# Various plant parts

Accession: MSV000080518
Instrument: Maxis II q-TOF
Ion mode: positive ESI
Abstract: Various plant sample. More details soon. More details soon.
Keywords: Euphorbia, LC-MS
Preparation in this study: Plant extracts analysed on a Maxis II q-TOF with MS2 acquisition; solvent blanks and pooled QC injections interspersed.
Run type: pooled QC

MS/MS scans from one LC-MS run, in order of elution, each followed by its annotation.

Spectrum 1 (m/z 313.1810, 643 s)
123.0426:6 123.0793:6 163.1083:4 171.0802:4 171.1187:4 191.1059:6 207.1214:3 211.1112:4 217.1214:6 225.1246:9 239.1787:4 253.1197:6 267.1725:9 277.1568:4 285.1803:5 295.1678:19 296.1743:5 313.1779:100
Tentative composition C20H25O3+. Estimated probability 0.74.

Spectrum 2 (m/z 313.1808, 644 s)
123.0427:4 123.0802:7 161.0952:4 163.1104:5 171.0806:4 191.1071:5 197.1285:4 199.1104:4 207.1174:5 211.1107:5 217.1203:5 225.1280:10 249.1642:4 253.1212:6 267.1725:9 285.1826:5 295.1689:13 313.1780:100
Main product ions: 295.1689 C20H23O2+, 225.1280 C16H17O+. Tentative composition C20H25O3+. Estimated probability 0.76.

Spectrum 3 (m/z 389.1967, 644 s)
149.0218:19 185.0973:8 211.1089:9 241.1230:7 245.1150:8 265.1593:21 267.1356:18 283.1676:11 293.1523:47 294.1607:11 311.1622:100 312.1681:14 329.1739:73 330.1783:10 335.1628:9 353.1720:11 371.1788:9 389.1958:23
C22H29O6+; most likely C22H28O6 as [M+H]+. No structure assigned. Estimated probability 0.91.

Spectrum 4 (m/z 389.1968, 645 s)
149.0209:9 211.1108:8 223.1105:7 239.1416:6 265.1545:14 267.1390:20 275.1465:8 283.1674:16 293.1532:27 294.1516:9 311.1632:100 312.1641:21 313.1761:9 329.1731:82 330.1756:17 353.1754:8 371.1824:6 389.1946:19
C22H29O6+; most likely C22H28O6 as [M+H]+. No structure assigned. Estimated probability 0.91.

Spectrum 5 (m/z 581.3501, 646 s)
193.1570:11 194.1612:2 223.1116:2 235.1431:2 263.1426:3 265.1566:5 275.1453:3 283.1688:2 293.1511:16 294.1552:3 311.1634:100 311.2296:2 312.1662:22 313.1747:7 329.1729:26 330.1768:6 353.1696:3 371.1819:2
Ion formula C35H49O7+; adduct and structure open. Estimated probability 0.98.

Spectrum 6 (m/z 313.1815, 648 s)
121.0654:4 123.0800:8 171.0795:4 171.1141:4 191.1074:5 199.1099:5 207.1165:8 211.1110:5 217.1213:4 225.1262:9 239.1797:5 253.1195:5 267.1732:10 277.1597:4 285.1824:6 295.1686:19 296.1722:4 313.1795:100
Fragment formulas: 295.1686 C20H23O2+, 267.1732 C19H23O+, 225.1262 C16H17O+, 207.1165 C16H15+. Tentative composition C20H25O3+. Estimated probability 0.74.

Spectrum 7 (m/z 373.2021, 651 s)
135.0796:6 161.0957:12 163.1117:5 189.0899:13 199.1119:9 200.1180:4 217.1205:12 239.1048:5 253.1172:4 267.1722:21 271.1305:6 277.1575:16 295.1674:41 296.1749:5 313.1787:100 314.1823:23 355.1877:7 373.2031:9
Ion formula C22H29O5+; adduct and structure open. Estimated probability 1.00.

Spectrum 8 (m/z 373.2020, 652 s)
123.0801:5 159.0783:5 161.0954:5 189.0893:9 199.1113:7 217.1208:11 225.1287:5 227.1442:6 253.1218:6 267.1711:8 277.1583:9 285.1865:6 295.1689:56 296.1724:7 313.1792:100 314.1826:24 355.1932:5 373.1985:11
Ion formula C22H29O5+; adduct and structure open. Estimated probability 1.00.

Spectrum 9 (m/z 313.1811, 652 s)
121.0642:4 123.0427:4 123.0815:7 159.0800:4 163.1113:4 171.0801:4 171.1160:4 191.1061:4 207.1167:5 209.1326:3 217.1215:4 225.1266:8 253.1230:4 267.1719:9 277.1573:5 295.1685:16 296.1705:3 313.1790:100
Main product ions: 295.1685 C20H23O2+, 267.1719 C19H23O+, 225.1266 C16H17O+, 123.0815 C8H11O+. Tentative composition C20H25O3+. Estimated probability 0.76.

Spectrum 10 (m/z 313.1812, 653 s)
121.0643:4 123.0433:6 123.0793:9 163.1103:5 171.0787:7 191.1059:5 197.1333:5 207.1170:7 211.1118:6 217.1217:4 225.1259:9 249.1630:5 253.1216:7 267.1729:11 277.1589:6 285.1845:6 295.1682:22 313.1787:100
Assigned ions: 295.1682 C20H23O2+, 267.1729 C19H23O+. Tentative composition C20H25O3+. Estimated probability 0.76.

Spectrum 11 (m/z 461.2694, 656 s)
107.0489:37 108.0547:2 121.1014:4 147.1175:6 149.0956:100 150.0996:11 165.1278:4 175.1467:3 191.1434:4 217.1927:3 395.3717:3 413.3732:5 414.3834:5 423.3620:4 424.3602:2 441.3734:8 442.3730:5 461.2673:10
Ion formula C30H37O4+; adduct and structure open. Another ion of the same compound would help confirm this. Estimated probability 0.95.

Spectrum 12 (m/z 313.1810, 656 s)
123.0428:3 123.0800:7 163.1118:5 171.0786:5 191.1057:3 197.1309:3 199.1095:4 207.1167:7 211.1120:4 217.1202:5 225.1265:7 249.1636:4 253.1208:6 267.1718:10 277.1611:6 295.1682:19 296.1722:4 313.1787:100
Fragments: 295.1682 C20H23O2+, 277.1611 C20H21O+, 267.1718 C19H23O+, 225.1265 C16H17O+, 207.1167 C16H15+, 123.0800 C8H11O+. Tentative composition C20H25O3+. Estimated probability 0.76.

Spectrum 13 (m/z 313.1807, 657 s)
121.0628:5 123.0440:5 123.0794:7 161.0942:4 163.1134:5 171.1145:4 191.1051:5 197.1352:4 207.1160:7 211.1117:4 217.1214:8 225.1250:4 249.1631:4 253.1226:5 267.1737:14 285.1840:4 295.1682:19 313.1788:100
Fragment formulas: 295.1682 C20H23O2+, 267.1737 C19H23O+, 217.1214 C14H17O2+, 123.0794 C8H11O+. Ion formula C20H25O3+; adduct and structure open. Estimated probability 0.95.

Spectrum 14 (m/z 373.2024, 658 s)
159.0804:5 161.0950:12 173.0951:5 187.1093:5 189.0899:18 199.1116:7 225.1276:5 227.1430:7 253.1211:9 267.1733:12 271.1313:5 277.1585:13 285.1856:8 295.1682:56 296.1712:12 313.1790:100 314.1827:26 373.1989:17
Ion formula C22H29O5+; adduct and structure open. Estimated probability 1.00.

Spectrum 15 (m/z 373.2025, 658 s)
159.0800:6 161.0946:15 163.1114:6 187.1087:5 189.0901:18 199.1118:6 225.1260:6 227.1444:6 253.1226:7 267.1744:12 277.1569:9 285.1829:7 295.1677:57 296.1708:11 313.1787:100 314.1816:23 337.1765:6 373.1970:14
Ion formula C22H29O5+; adduct and structure open. Estimated probability 1.00.

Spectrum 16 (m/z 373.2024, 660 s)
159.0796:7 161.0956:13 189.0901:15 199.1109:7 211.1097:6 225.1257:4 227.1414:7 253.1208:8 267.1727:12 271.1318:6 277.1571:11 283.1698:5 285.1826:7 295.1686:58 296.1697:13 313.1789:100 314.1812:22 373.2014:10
Ion formula C22H29O5+; adduct and structure open. Estimated probability 1.00.

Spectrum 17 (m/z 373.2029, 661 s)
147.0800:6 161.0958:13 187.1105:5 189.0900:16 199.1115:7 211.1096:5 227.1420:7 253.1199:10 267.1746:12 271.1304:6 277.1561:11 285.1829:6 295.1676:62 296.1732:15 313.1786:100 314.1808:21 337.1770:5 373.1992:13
Ion formula C22H29O5+; adduct and structure open. Estimated probability 1.00.

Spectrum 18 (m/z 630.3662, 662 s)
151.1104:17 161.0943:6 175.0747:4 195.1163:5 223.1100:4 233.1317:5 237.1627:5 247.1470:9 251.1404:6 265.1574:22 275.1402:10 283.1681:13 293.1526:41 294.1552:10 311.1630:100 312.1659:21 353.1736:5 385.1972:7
C35H52NO9+; most likely C35H48O9 as [M+NH4]+. No structure assigned. Estimated probability 0.99.

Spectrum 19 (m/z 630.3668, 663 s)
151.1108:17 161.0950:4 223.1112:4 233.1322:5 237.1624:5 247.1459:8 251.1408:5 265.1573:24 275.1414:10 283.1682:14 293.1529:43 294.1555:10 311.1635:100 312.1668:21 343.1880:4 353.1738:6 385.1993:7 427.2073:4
C35H52NO9+; most likely C35H48O9 as [M+NH4]+. No structure assigned. Estimated probability 0.99.

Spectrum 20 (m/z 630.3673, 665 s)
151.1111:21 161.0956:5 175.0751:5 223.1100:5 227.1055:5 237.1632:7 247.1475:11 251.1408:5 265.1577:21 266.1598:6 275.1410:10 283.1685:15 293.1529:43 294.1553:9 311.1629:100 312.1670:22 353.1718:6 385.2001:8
Main product ions: 311.1629 C20H23O3+, 293.1529 C20H21O2+, 265.1577 C19H21O+, 151.1111 C10H15O+. C35H52NO9+; most likely C35H48O9 as [M+NH4]+. No structure assigned. Estimated probability 0.99.

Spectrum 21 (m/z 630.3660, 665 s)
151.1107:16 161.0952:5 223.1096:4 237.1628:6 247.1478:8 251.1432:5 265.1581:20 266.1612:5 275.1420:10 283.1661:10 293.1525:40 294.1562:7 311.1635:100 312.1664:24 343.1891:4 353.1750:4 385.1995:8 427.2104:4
C35H52NO9+; most likely C35H48O9 as [M+NH4]+. No structure assigned. Class: Prenol lipids. Estimated probability 0.99.

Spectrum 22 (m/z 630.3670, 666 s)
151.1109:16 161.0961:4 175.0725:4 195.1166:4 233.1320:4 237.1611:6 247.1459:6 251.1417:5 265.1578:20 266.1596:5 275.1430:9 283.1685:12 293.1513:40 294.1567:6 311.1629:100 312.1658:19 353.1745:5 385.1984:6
C35H52NO9+; most likely C35H48O9 as [M+NH4]+. No structure assigned. Estimated probability 0.99.

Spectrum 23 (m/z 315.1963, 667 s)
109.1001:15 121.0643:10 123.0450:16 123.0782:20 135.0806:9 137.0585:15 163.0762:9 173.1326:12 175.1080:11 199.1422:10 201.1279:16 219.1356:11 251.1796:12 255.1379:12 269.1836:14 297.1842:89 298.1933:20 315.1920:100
Ion formula C20H27O3+; adduct and structure open. Estimated probability 0.98.

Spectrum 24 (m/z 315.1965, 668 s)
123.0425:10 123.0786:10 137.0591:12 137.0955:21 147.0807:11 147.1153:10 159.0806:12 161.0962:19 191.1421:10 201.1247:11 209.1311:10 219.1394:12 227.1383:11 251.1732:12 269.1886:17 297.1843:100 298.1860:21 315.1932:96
Ion formula C20H27O3+; adduct and structure open. Estimated probability 0.98.

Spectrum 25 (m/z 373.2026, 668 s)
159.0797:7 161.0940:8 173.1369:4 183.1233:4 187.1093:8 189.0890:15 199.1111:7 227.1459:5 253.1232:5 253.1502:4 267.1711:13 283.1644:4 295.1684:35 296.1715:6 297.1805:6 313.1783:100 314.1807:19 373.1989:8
Ion formula C22H29O5+; adduct and structure open. Estimated probability 1.00.

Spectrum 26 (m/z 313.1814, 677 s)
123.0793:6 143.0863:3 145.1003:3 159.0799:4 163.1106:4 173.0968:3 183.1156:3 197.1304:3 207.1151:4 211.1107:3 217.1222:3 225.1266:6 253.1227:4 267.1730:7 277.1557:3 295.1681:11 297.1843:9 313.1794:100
Main product ions: 295.1681 C20H23O2+, 267.1730 C19H23O+, 225.1266 C16H17O+, 207.1151 C16H15+, 163.1106 C11H15O+, 123.0793 C8H11O+. Tentative composition C20H25O3+. Estimated probability 0.74.

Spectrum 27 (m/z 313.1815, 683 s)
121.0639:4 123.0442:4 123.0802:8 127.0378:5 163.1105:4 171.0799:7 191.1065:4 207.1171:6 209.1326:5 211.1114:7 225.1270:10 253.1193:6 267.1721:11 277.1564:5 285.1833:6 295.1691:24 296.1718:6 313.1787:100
Tentative composition C20H25O3+. Estimated probability 0.76.

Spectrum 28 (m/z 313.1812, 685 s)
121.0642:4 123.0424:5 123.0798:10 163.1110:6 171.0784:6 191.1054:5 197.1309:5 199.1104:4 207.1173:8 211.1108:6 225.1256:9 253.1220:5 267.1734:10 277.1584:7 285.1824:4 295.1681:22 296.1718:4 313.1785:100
Tentative composition C20H25O3+. Estimated probability 0.76.

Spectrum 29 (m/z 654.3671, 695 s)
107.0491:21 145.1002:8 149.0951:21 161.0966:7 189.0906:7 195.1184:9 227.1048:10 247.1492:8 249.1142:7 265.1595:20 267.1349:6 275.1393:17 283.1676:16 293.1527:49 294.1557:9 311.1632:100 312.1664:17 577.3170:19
C37H52NO9+; most likely C37H48O9 as [M+NH4]+. No structure assigned. Class: Prenol lipids. Estimated probability 0.98.
